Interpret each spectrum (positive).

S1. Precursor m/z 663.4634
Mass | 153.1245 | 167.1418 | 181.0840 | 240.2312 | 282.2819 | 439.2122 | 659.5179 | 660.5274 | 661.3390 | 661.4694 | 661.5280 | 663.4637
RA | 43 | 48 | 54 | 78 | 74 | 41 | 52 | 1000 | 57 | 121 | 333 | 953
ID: No confident match or formula. It comes off at 503 s.

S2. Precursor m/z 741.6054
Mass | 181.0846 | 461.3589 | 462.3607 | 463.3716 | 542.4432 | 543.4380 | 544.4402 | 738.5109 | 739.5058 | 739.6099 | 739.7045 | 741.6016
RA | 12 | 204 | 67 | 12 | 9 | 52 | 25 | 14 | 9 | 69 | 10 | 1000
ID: No confident match or formula. It comes off at 518 s.

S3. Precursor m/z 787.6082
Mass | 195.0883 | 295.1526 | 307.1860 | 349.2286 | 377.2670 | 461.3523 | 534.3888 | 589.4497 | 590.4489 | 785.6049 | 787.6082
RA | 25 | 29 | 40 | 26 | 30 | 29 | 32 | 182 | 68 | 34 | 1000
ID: No confident match or formula. It comes off at 530 s.

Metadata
Instrument: maXis
Study design: Synthetic mixtures of acyl esters were made by esterification with fatty acids of different chain lengths and analysed by LC-MS/MS to create reference MS/MS spectra. These spectra support reverse metabolomics searches of public data. No biological comparison is designed.
Preparation in this study: Chemically synthesized acyl ester mixtures; LC-MS/MS on Bruker maXis HD Q-ToF, Kinetex polar C18 column, water/acetonitrile with 0.1% formic acid gradient, positive mode.
Sample: material: synthetic acyl ester mixture with fatty acid C12:1; method: LC-MS/MS, maXis Q-ToF, positive mode; run type: standard
Data set: Synthetic mixtures of acyl esters
